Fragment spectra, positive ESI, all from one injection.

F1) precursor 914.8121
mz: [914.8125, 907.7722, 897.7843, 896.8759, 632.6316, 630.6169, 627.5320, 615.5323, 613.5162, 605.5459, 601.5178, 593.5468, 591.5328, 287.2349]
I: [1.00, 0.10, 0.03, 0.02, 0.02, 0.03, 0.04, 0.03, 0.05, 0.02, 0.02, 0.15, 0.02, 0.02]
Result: Fragment formulas: 627.5320 C41H71O4+, 613.5162 C40H69O4+, 593.5468 C38H73O4+. [M+NH4]+ of TG 55:4, C58H104O6 (rule-based lipid annotation). Elutes at 642 s.

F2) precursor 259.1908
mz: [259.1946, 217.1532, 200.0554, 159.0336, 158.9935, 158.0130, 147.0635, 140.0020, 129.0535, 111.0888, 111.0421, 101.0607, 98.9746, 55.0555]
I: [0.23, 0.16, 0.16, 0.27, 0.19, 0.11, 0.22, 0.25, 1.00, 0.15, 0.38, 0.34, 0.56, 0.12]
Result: Likely formula C14H26O4 ([M+H]+, ion C14H27O4+). Estimated probability 0.97. Elutes at 252 s.
Structure candidates for C14H26O4 [M+H]+, most likely first: Mono(2-ethylhexyl) adipate, CCCCC(CC)COC(=O)CCCCC(=O)O (0.08) | 6-octoxy-6-oxohexanoic acid, CCCCCCCCOC(=O)CCCCC(=O)O (0.07) | not listed (0.85)

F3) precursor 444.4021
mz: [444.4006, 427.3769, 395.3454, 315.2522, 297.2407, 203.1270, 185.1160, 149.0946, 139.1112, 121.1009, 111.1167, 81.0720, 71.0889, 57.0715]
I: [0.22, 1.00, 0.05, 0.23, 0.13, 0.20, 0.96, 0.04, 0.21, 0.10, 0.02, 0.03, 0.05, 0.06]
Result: Fragments: 427.3769 C26H51O4+, 315.2522 C18H35O4+, 185.1160 C10H17O3+. Likely formula C26H50O4 ([M+NH4]+, ion C26H54NO4+). Class: Fatty Acyls. Estimated probability 1.00. Elutes at 336 s.
Structure candidates for C26H50O4 [M+NH4]+, most likely first: Dioctyl sebacate, CCCCCCCCOC(=O)CCCCCCCCC(=O)OCCCCCCCC (0.30) | bis (2ethylhexyl) sebacate, CCCCC(CC)COC(=O)CCCCCCCCC(=O)OCC(CC)CCCC (0.09) | bis(6-methylheptyl) decanedioate, CC(C)CCCCCOC(=O)CCCCCCCCC(=O)OCCCCCC(C)C (0.07) | not listed (0.54)

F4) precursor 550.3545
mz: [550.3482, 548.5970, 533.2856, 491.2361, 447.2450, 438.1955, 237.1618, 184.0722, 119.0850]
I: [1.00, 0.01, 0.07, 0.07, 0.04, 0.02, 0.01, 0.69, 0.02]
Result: Fragments: 447.2450 C22H40O7P+, 184.0722 C5H15NO4P+. Composition C27H53NO8P+; not identified further. Class: Glycerophospholipids. Estimated probability 0.97. Elutes at 112 s.

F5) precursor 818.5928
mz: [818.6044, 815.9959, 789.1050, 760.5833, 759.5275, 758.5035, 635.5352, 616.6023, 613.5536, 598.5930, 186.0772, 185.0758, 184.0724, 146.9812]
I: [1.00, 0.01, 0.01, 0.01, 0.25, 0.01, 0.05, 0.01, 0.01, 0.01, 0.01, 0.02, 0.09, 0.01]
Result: Main product ions: 759.5275 C43H77NaO7P+, 146.9812 C2H5NaO4P+. Likely formula C46H86NO7P ([M+Na]+, ion C46H86NNaO7P+). Estimated probability 0.93. Elutes at 464 s.

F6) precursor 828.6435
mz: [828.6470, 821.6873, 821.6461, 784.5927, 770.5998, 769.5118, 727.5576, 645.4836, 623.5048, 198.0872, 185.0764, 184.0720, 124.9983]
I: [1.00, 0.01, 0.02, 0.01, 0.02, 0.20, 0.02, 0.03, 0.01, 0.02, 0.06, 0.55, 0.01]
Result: Assigned ions: 645.4836 C36H70O7P+, 184.0720 C5H15NO4P+. Composition C47H91NO8P+; not identified further. Class: Glycerophospholipids. Estimated probability 1.00. Elutes at 479 s.

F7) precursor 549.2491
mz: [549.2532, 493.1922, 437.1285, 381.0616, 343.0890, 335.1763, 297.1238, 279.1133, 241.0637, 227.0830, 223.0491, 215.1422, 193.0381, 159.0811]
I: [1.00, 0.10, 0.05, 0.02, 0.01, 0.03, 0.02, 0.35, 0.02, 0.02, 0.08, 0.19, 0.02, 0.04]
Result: Assigned ions: 493.1922 C25H35O6P2+, 437.1285 C21H27O6P2+, 215.1422 C15H19O+, 159.0811 C11H11O+. Likely formula C29H42O6P2 ([M+H]+, ion C29H43O6P2+). Class: Benzene and substituted derivatives. Estimated probability 0.93. Elutes at 439 s.
Structure candidates for C29H42O6P2 [M+H]+, most likely first: CC(C)(C)c1ccc(OP2OCC3(CO2)COP(Oc2ccc(C(C)(C)C)cc2C(C)(C)C)OC3)cc1 (0.43) | CC(C)(C)c1ccc(OP2OCC3(COP(Oc4ccccc4C(C)(C)C)OC3)CO2)c(C(C)(C)C)c1 (0.32) | not listed (0.25)

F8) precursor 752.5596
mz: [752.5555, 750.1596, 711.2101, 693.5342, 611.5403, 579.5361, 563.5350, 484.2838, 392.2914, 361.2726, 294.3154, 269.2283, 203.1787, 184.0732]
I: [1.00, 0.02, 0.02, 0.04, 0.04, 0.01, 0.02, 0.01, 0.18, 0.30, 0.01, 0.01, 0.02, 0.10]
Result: Fragment formulas: 611.5403 C41H71O3+, 361.2726 C23H37O3+, 203.1787 C15H23+. Composition C43H79NO7P+; not identified further. Class: Glycerophospholipids. Estimated probability 0.99. Elutes at 437 s.

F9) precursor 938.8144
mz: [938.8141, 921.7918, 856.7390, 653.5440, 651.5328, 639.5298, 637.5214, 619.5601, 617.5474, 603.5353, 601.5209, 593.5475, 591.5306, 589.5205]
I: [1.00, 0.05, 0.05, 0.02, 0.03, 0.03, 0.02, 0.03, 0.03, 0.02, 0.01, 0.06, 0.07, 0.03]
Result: Fragment formulas: 921.7918 C60H105O6+, 856.7390 C54H98NO6+, 651.5328 C43H71O4+, 619.5601 C40H75O4+, 593.5475 C38H73O4+, 591.5306 C38H71O4+. Composition C60H108NO6+; not identified further. Class: Glycerolipids. Estimated probability 0.99. Elutes at 632 s.

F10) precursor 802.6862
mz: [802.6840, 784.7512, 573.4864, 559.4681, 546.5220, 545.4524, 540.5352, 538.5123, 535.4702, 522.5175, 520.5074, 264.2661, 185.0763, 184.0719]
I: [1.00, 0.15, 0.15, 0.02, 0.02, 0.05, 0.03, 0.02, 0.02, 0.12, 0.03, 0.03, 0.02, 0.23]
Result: Main product ions: 573.4864 C37H65O4+, 545.4524 C35H61O4+, 540.5352 C34H70NO3+, 522.5175 C34H68NO2+, 520.5074 C34H66NO2+, 264.2661 C18H34N+. Precursor ion composition C50H92NO6+; no structure assigned. Elutes at 578 s.

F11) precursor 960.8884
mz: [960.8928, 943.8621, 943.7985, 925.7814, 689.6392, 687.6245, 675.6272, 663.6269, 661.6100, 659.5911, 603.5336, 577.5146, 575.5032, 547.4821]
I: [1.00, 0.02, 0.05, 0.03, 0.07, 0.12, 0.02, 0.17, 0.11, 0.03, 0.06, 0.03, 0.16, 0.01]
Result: Fragments: 689.6392 C45H85O4+, 687.6245 C45H83O4+, 663.6269 C43H83O4+, 661.6100 C43H81O4+, 603.5336 C39H71O4+, 575.5032 C37H67O4+. Best ion formula, uncertain: C61H118NO6+. Elutes at 680 s.

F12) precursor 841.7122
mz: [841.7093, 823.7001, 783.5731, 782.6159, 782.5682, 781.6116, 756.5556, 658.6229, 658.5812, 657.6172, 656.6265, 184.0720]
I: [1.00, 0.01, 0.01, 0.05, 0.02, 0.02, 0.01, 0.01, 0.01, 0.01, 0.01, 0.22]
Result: Peaks explained: 823.7001 C49H96N2O5P+, 184.0720 C5H15NO4P+. sphingomyelin; SM 44:2;O2; C49H97N2O6P; [M+H]+. Elutes at 507 s.

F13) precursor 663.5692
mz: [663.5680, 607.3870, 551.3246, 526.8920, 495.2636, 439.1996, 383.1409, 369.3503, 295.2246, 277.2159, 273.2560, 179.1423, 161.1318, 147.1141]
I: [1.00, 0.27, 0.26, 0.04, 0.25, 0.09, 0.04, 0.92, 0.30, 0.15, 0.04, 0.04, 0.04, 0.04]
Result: Peaks explained: 369.3503 C27H45+, 295.2246 C18H31O3+, 277.2159 C18H29O2+. Likely formula C45H74O3 ([M+H]+, ion C45H75O3+). Estimated probability 0.96. Elutes at 567 s.

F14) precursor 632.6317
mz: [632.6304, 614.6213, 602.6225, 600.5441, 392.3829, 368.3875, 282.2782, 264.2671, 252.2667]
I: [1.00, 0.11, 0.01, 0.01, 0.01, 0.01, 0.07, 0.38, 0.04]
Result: Main product ions: 614.6213 C42H80NO+, 282.2782 C18H36NO+, 264.2671 C18H34N+. Composition C42H82NO2+; not identified further. Class: Sphingolipids. Estimated probability 1.00. Elutes at 504 s.

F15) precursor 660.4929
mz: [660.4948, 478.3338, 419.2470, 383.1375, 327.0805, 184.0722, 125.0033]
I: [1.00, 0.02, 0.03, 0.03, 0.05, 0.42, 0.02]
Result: [M+H]+ of PC O-28:2, C36H70NO7P (rule-based lipid annotation). Only the total of carbons and double bonds is known. Elutes at 338 s.

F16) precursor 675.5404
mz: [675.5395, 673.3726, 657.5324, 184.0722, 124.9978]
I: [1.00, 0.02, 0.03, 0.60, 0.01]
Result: Peaks explained: 657.5324 C37H74N2O5P+, 184.0722 C5H15NO4P+. Level 3: SM 32:1;O2 | C37H75N2O6P | [M+H]+. Elutes at 320 s.

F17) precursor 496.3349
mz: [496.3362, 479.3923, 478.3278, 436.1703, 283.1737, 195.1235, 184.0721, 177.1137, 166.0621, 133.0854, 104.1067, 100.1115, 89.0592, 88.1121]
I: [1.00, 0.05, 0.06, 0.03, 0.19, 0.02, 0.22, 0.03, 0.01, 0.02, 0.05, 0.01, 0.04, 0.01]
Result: Peaks explained: 478.3278 C24H49NO6P+, 184.0721 C5H15NO4P+, 104.1067 C5H14NO+, 100.1115 C6H14N+. Composition C24H51NO7P+; not identified further. Class: Glycerophospholipids. Estimated probability 1.00. Elutes at 182 s.

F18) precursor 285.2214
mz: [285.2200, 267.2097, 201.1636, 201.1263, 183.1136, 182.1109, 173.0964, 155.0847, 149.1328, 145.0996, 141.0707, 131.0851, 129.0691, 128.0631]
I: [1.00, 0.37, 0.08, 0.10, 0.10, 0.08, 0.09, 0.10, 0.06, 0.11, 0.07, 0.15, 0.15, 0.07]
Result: Main product ions: 267.2097 C20H27+, 145.0996 C11H13+, 131.0851 C10H11+, 129.0691 C10H9+. Composition C20H29O+; not identified further. Estimated probability 1.00. Elutes at 551 s.

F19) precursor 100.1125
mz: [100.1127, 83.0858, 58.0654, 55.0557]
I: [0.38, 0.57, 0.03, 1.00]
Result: Composition C6H14N+; not identified further. Estimated probability 0.92. Elutes at 230 s.

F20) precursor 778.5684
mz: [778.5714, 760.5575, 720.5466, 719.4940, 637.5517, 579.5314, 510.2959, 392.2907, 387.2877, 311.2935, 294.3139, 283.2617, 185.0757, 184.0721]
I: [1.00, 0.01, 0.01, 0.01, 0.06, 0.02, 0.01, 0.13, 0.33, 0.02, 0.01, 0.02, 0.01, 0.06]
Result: Fragments: 579.5314 C37H71O4+, 387.2877 C25H39O3+, 311.2935 C20H39O2+, 283.2617 C18H35O2+, 184.0721 C5H15NO4P+. Composition C45H81NO7P+; not identified further. Class: Glycerophospholipids. Estimated probability 1.00. Elutes at 443 s.

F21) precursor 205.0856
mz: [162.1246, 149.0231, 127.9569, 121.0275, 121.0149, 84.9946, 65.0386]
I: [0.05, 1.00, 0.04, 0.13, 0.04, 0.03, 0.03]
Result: Main product ions: 149.0231 C8H5O3+, 121.0275 C7H5O2+. Composition C12H13O3+; not identified further. Estimated probability 0.99. Elutes at 335 s.

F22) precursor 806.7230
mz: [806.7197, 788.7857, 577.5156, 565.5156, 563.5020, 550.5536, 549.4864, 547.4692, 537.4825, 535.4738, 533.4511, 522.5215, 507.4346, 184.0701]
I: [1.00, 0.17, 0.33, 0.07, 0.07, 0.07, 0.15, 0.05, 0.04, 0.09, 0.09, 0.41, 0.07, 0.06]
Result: Composition C50H96NO6+; not identified further. Estimated probability 0.98. Elutes at 606 s.

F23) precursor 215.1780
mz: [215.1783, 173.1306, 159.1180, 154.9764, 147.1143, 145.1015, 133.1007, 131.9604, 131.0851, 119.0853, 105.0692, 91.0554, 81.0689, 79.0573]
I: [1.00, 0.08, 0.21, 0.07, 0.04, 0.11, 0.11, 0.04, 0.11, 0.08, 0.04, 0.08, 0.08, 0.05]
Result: Fragments: 173.1306 C13H17+, 159.1180 C12H15+, 145.1015 C11H13+, 133.1007 C10H13+, 131.0851 C10H11+, 119.0853 C9H11+. Composition C16H23+; not identified further. Estimated probability 1.00. Elutes at 643 s.

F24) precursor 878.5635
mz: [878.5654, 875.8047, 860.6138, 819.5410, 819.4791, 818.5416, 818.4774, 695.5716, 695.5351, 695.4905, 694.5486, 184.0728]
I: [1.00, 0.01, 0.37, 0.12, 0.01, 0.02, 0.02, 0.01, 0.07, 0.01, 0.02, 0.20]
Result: Main product ions: 818.5416 C50H77NO6P+, 184.0728 C5H15NO4P+. PC 44:12, C52H80NO8P, [M+H]+; phosphatidylcholine by its class-specific fragments. Sum composition; the individual chains are not resolved. Elutes at 342 s.

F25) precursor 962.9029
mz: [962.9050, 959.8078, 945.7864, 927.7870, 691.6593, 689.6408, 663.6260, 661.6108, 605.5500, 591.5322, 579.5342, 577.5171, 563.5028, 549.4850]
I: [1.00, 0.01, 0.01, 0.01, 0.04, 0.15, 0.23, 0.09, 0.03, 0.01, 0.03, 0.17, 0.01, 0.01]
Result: Assigned ions: 689.6408 C45H85O4+, 663.6260 C43H83O4+, 577.5171 C37H69O4+. Best ion formula, uncertain: C61H120NO6+. Elutes at 693 s.

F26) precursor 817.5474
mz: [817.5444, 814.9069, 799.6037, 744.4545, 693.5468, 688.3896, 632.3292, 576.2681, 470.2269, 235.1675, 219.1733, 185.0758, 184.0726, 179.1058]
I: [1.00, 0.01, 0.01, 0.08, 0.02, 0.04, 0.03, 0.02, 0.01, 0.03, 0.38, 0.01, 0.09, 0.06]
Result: Main product ions: 744.4545 C44H62N3O7+, 688.3896 C40H54N3O7+, 632.3292 C36H46N3O7+, 235.1675 C15H23O2+, 219.1733 C15H23O+, 179.1058 C11H15O2+. Composition C48H73N4O7+; not identified further. Class: Benzene and substituted derivatives. Estimated probability 0.94. Elutes at 349 s.
Structure candidates for C48H69N3O7 [M+NH4]+, most likely first: CC(C)(C)c1cc(Cn2c(=O)n(Cc3cc(C(C)(C)C)c(O)c(C(C)(C)C)c3)c(=O)n(Cc3cc(C(C)(C)C)c(O)c(C(C)(C)CO)c3)c2=O)cc(C(C)(C)C)c1O (in silico) (0.08) | CC(C)(C)c1cc(Cn2c(=O)n(Cc3cc(C(C)(C)C)c(O)c(C(C)(C)C)c3)c(=O)n(Cc3cc(C(C)(C)C)c(O)c(C(C)(C)C)c3O)c2=O)cc(C(C)(C)C)c1O (in silico) (0.06) | not listed (0.86)

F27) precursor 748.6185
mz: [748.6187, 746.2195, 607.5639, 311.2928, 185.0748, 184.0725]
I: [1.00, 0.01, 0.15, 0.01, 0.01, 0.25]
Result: Assigned ions: 607.5639 C39H75O4+, 311.2928 C20H39O2+, 184.0725 C5H15NO4P+. Lipid: PC O-34:0 (C42H86NO7P, [M+H]+). Elutes at 470 s.

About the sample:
This injection: run type: pooled QC
Title: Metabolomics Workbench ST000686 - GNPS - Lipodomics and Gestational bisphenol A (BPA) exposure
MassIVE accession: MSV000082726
